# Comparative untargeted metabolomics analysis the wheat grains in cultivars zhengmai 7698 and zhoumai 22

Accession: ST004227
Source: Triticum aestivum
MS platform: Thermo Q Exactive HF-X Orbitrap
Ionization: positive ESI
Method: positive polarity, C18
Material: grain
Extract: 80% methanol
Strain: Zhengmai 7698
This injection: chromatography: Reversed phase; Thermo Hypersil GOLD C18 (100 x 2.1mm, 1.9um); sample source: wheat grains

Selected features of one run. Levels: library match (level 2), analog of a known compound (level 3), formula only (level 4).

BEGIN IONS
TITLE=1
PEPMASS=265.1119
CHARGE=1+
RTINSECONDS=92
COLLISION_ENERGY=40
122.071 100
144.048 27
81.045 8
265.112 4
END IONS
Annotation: Composition C12H17N4OS+; not identified further.
Peak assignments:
  81.045 C4H5N2+
  122.071 C6H8N3+
  144.048 C6H10NOS+
  265.112 C12H17N4OS+ precursor

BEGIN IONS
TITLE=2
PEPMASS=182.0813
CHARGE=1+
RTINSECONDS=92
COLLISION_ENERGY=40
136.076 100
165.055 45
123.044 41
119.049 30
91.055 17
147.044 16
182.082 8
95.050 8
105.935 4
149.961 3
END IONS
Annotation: Composition C9H12NO3+; not identified further.
Peak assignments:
  91.055 C7H7+ (loss of C2H5NO3)
  95.050 C6H7O+ (loss of C3H5NO2)
  119.049 C8H7O+ (loss of CH5NO2)
  123.044 C7H7O2+ (loss of C2H5NO)
  136.076 C8H10NO+ (loss of CH2O2)
  147.044 C9H7O2+ (loss of H2O + NH3)
  165.055 C9H9O3+ (loss of NH3)
  182.082 C9H12NO3+ precursor

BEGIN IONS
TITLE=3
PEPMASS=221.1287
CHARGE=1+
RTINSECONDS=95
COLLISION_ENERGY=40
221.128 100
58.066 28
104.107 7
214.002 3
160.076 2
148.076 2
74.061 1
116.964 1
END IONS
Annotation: Ion C12H17N2O2+, likely [M+H]+ of C12H16N2O2; structure open.
Structure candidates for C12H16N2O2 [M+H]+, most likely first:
  O=c1cccc2n1CC1CC2CN(CO)C1: 0.46
  C[N+]1([O-])CC2CC(C1)c1cccc(=O)n1C2: 0.03
  not listed: 0.51
Peak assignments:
  58.066 C3H8N+
  74.061 C3H8NO+
  148.076 C9H10NO+ (loss of C3H7NO)
  160.076 C10H10NO+ (loss of C2H7NO)
  221.128 C12H17N2O2+ precursor

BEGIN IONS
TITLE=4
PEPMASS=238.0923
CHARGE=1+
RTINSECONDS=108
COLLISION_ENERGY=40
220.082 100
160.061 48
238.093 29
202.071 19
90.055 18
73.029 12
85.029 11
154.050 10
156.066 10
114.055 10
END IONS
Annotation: Ion C8H16NO7+, likely [M+H]+ of C8H15NO7; structure open.
Structure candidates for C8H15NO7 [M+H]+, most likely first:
  2-(2,3,4,5,6-pentahydroxyhexylideneamino)acetic acid, O=C(O)CN=CC(O)C(O)C(O)C(O)CO: 0.07
  CC(NC(=O)C(O)C(O)C(O)CO)C(=O)O (in silico): 0.06
  O=CC(NCC(=O)O)C(O)C(O)C(O)CO: 0.06
  not listed: 0.81
Peak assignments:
  73.029 C3H5O2+
  85.029 C4H5O2+
  90.055 C3H8NO2+
  114.055 C5H8NO2+
  154.050 C7H8NO3+ (loss of CH8O4)
  156.066 C7H10NO3+ (loss of CH6O4)
  160.061 C6H10NO4+ (loss of C2H6O3)
  202.071 C8H12NO5+ (loss of 2 H2O)
  220.082 C8H14NO6+ (loss of H2O)
  238.093 C8H16NO7+ precursor

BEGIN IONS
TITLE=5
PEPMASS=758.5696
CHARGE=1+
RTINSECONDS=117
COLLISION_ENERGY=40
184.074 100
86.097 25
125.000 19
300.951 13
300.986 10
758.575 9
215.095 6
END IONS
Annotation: Lipid: PC 34:2 (C42H80NO8P, [M+H]+).
Peak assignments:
  86.097 C5H12N+
  125.000 C2H6O4P+
  184.074 C5H15NO4P+
  758.575 C42H81NO8P+ precursor

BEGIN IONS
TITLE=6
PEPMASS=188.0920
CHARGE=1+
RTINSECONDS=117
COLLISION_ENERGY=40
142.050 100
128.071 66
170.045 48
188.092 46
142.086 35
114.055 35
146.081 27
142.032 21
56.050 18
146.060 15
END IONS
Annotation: Composition C8H14NO4+; not identified further. Class: Carboxylic acids and derivatives.
Peak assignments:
  56.050 C3H6N+
  114.055 C5H8NO2+ (loss of C3H6O2)
  128.071 C6H10NO2+ (loss of C2H4O2)
  142.050 C6H8NO3+ (loss of C2H6O)
  142.086 C7H12NO2+ (loss of CH2O2)
  146.081 C6H12NO3+ (loss of C2H2O)
  188.092 C8H14NO4+ precursor

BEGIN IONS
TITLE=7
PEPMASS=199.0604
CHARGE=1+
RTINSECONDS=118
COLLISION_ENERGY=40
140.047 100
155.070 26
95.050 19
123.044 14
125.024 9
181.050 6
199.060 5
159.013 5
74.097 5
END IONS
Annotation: Putatively Syringic acid (C9H10O5, [M+H]+): COc1cc(C(=O)O)cc(OC)c1O.
Peak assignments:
  95.050 C6H7O+
  123.044 C7H7O2+ (loss of C2H4O3)
  125.024 C6H5O3+ (loss of C3H6O2)
  140.047 C7H8O3+•
  155.070 C8H11O3+ (loss of CO2)
  181.050 C9H9O4+ (loss of H2O)
  199.060 C9H11O5+ precursor

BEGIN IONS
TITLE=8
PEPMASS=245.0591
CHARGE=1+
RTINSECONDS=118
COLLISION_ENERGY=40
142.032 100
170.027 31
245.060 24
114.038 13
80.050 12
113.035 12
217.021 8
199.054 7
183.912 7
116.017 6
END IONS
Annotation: Best ion formula, uncertain: C9H13N2O4S+. Class: Carboxylic acids and derivatives.
Peak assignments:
  80.050 C5H6N+
  113.035 C4H5N2O2+
  114.038 C5H8NS+
  116.017 C4H6NOS+
  142.032 C6H8NOS+
  170.027 C7H8NO2S+ (loss of C2H5NO2)
  199.054 C8H11N2O2S+ (loss of CH2O2)
  245.060 C9H13N2O4S+ precursor

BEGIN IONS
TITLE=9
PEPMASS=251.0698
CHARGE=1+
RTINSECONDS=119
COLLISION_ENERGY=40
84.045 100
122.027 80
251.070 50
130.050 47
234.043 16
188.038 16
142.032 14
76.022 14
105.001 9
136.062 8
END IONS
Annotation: Neutral formula C8H14N2O5S ([M+H]+); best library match gamma-Glutamylcysteine, SMILES NC(CCC(=O)NC(CS)C(=O)O)C(=O)O.
Peak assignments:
  76.022 C2H6NS+
  84.045 C4H6NO+
  105.001 C3H5O2S+
  122.027 C3H8NO2S+
  130.050 C5H8NO3+
  142.032 C6H8NOS+
  188.038 C7H10NO3S+ (loss of CH5NO2)
  234.043 C8H12NO5S+ (loss of NH3)
  251.070 C8H15N2O5S+ precursor

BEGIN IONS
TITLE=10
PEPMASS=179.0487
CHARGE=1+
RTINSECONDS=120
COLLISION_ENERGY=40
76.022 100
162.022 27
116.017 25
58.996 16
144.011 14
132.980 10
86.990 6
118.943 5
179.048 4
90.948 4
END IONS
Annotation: Formula C5H10N2O3S, ion [M+H]+. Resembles Cys-gly (NC(CS)C(O)=NCC(=O)O) but not peak for peak; possibly an isomer.
Peak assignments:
  58.996 C2H3S+
  76.022 C2H6NS+
  86.990 C3H3OS+ (loss of C2H8N2O2)
  116.017 C4H6NOS+ (loss of CH5NO2)
  144.011 C5H6NO2S+ (loss of H2O + NH3)
  162.022 C5H8NO3S+ (loss of NH3)
  179.048 C5H11N2O3S+ precursor

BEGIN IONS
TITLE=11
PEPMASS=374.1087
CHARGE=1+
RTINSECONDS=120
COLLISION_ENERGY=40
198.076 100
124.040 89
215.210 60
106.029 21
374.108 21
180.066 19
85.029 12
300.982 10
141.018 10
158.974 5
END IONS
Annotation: Ion C15H20NO10+, likely [M+H]+ of C15H19NO10; structure open. Class: Organooxygen compounds.
Structure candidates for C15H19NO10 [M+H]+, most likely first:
  O=C(OCC(O)COC1OC(C(=O)O)C(O)C(O)C1O)c1cccnc1 (in silico): 0.15
  O=C(OCC(CO)OC1OC(C(=O)O)C(O)C(O)C1O)c1cccnc1 (in silico): 0.06
  not listed: 0.79
Peak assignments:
  85.029 C4H5O2+
  106.029 C6H4NO+
  124.040 C6H6NO2+
  141.018 C6H5O4+
  180.066 C9H10NO3+
  198.076 C9H12NO4+
  374.108 C15H20NO10+ precursor

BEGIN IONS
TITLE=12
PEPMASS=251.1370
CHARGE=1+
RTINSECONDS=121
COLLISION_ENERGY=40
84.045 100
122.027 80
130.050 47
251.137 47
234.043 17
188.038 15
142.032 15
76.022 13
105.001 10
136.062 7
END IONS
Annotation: Composition C11H20N2NaO3+; not identified further. Another ion of the same compound would help confirm this.
Peak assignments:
  84.045 C4H6NO+
  130.050 C5H8NO3+
  251.137 C11H20N2NaO3+ precursor

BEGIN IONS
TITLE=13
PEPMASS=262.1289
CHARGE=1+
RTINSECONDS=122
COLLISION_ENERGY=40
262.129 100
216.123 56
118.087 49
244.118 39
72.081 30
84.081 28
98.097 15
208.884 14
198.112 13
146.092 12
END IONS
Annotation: Composition C11H20NO6+; not identified further.
Peak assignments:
  72.081 C4H10N+
  84.081 C5H10N+
  98.097 C6H12N+
  118.087 C5H12NO2+
  198.112 C10H16NO3+ (loss of CH2O2 + H2O)
  216.123 C10H18NO4+ (loss of CH2O2)
  244.118 C11H18NO5+ (loss of H2O)
  262.129 C11H20NO6+ precursor

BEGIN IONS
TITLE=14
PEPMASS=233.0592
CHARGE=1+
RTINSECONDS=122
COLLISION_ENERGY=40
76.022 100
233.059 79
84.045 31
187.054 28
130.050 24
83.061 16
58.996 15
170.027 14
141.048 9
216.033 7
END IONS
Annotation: Composition C8H13N2O4S+; not identified further. Class: Carboxylic acids and derivatives.
Peak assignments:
  58.996 C2H3S+
  76.022 C2H6NS+
  83.061 C4H7N2+
  84.045 C4H6NO+
  130.050 C5H8NO3+
  141.048 C6H9N2S+ (loss of C2H4O4)
  170.027 C7H8NO2S+ (loss of CH5NO2)
  187.054 C7H11N2O2S+ (loss of CH2O2)
  216.033 C8H10NO4S+ (loss of NH3)
  233.059 C8H13N2O4S+ precursor

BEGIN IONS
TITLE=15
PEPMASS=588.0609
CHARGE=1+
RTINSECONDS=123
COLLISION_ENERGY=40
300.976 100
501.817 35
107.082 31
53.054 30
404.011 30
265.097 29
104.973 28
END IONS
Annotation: Unassigned.

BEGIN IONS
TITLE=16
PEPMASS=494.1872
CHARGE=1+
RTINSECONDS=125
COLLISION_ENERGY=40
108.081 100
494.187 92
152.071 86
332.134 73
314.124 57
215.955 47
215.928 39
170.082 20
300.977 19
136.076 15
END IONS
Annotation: Composition C20H32NO13+; not identified further. Class: Pyridines and derivatives.
Peak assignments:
  108.081 C7H10N+
  136.076 C8H10NO+
  152.071 C8H10NO2+
  170.082 C8H12NO3+
  314.124 C14H20NO7+
  332.134 C14H22NO8+
  494.187 C20H32NO13+ precursor

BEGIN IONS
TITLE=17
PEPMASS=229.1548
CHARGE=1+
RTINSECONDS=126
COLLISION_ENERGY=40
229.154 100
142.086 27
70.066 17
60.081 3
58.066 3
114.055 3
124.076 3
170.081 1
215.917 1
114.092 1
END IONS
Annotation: Composition C11H21N2O3+; not identified further.
Peak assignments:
  58.066 C3H8N+
  60.081 C3H10N+
  70.066 C4H8N+
  114.055 C5H8NO2+
  124.076 C7H10NO+
  142.086 C7H12NO2+ (loss of C4H9NO)
  170.081 C8H12NO3+ (loss of C3H9N)
  229.154 C11H21N2O3+ precursor

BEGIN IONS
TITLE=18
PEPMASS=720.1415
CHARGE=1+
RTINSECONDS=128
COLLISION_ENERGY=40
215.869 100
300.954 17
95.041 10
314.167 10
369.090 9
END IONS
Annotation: Best formula C33H34BrF2N5O4 as [M+K]+; not identified further.
Peak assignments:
  95.041 C2H5F2N2+
  215.869 C3BrKNO3+

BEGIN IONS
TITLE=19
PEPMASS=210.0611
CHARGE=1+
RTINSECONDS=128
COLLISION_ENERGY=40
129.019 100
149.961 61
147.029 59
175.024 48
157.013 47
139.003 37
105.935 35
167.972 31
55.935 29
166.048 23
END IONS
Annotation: Ion C6H12NO7+, likely [M+NH4]+ of C6H8O7; structure open.
Structure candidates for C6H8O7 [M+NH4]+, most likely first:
  Citric acid, O=C(O)CC(O)(CC(=O)O)C(=O)O: 0.26
  not listed: 0.74
Peak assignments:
  129.019 C5H5O4+ (loss of CH7NO3)
  147.029 C5H7O5+ (loss of CH5NO2)
  157.013 C6H5O5+ (loss of 2 H2O + NH3)
  175.024 C6H7O6+ (loss of H2O + NH3)

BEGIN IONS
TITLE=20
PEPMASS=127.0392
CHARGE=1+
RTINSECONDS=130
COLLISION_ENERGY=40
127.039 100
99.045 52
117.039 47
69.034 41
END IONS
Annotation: Composition C6H7O3+; not identified further.
Peak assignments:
  69.034 C4H5O+ (loss of C2H2O2)
  99.045 C5H7O2+ (loss of CO)
  127.039 C6H7O3+ precursor

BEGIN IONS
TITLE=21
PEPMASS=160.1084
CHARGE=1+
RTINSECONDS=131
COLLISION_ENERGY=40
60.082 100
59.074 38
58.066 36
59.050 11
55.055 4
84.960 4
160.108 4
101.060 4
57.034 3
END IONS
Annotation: Composition C6H14N3O2+; not identified further.
Peak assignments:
  58.066 C3H8N+
  59.050 C3H7O+
  60.082 C3H10N+
  160.108 C6H14N3O2+ precursor

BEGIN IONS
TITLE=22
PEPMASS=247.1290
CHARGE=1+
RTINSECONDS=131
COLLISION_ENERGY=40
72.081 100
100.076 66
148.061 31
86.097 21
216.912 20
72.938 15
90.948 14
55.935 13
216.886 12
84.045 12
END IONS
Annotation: Composition C10H19N2O5+; not identified further. Class: Carboxylic acids and derivatives.
Structure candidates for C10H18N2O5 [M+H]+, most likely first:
  Val-Glu, CC(C)C(N)C(=O)NC(CCC(=O)O)C(=O)O: 0.14
  gamma-glutamylvaline, CC(C)C(NC(=O)CCC(N)C(=O)O)C(=O)O: 0.06
  not listed: 0.80
Peak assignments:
  72.081 C4H10N+
  84.045 C4H6NO+
  86.097 C5H12N+
  100.076 C5H10NO+
  148.061 C5H10NO4+ (loss of C5H9NO)

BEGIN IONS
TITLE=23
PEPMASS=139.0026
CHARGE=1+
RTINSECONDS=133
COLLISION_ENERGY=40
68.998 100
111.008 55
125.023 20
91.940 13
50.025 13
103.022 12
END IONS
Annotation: Composition C6H3O4+; not identified further. May be an in-source fragment.
Peak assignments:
  68.998 C3HO2+ (loss of C3H2O2)
  111.008 C5H3O3+ (loss of CO)

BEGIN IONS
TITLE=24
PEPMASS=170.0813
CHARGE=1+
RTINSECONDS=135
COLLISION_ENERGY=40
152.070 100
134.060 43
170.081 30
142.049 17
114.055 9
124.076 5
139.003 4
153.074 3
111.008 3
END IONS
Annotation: Composition C8H12NO3+; not identified further. Class: Pyridines and derivatives.
Peak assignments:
  114.055 C5H8NO2+ (loss of C3H4O)
  124.076 C7H10NO+ (loss of CH2O2)
  134.060 C8H8NO+ (loss of 2 H2O)
  142.049 C6H8NO3+ (loss of C2H4)
  152.070 C8H10NO2+ (loss of H2O)
  170.081 C8H12NO3+ precursor

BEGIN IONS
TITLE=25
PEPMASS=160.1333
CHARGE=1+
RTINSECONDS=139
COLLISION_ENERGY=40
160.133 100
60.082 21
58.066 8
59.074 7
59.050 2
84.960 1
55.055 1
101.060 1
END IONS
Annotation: Composition C8H18NO2+; not identified further.
Peak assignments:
  58.066 C3H8N+
  59.050 C3H7O+
  60.082 C3H10N+
  160.133 C8H18NO2+ precursor

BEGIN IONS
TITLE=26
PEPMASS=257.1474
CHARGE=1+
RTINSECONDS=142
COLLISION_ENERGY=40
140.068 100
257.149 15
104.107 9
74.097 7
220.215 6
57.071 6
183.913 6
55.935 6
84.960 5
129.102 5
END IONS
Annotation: Composition C10H22N2NaO4+; not identified further.
Peak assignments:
  57.071 C4H9+
  74.097 C4H12N+
  104.107 C5H14NO+
  129.102 C6H13N2O+
  140.068 C5H11NNaO2+
  257.149 C10H22N2NaO4+ precursor

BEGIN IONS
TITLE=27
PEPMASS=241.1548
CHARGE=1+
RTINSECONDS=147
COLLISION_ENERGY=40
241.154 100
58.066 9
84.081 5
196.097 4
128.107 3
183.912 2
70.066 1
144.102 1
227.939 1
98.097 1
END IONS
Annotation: Composition C12H21N2O3+; not identified further.
Structure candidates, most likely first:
  N,N-dimethyl-prolyl-proline, C[N+]1(C)CCCC1C(=O)N1CCCC1C(=O)O as [M]+: 0.30
  CN(C)CCC=CC(=O)N1CCCC1C(=O)O as [M+H]+ (in silico): 0.03
  not listed: 0.67
Peak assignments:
  58.066 C3H8N+
  70.066 C4H8N+
  84.081 C5H10N+
  98.097 C6H12N+
  128.107 C7H14NO+
  144.102 C7H14NO2+ (loss of C5H7NO)
  196.097 C10H14NO3+ (loss of C2H7N)
  241.154 C12H21N2O3+ precursor

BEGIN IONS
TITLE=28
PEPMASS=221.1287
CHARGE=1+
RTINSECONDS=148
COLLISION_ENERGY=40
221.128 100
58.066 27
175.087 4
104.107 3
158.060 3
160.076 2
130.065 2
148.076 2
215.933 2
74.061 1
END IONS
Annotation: Ion C12H17N2O2+, likely [M+H]+ of C12H16N2O2; structure open.
Structure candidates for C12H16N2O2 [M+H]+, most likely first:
  O=c1cccc2n1CC1CC2CN(CO)C1: 0.46
  C[N+]1([O-])CC2CC(C1)c1cccc(=O)n1C2: 0.03
  not listed: 0.51
Peak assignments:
  58.066 C3H8N+
  74.061 C3H8NO+
  130.065 C9H8N+ (loss of C3H9NO2)
  148.076 C9H10NO+ (loss of C3H7NO)
  158.060 C10H8NO+ (loss of C2H9NO)
  160.076 C10H10NO+ (loss of C2H7NO)
  175.087 C10H11N2O+ (loss of C2H6O)
  221.128 C12H17N2O2+ precursor

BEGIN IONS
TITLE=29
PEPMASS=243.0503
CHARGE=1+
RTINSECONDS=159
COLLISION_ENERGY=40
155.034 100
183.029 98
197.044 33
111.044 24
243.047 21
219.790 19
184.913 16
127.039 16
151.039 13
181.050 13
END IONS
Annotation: Composition C10H11O7+; not identified further.
Peak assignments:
  111.044 C6H7O2+
  127.039 C6H7O3+
  151.039 C8H7O3+ (loss of C2H4O4)
  155.034 C7H7O4+ (loss of C3H4O3)
  181.050 C9H9O4+ (loss of CH2O3)
  183.029 C8H7O5+ (loss of C2H4O2)
  197.044 C9H9O5+ (loss of CH2O2)

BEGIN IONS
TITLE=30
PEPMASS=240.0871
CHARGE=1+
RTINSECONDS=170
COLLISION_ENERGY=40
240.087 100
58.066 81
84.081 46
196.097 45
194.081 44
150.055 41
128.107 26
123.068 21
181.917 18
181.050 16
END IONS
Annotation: Best ion formula, uncertain: C11H14NO5+.
Peak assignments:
  58.066 C3H8N+
  84.081 C5H10N+
  123.068 C7H9NO+•
  150.055 C8H8NO2+ (loss of C3H6O3)
  181.050 C9H9O4+ (loss of C2H5NO)
  194.081 C10H12NO3+ (loss of CH2O2)
  196.097 C10H14NO3+ (loss of CO2)
  240.087 C11H14NO5+ precursor
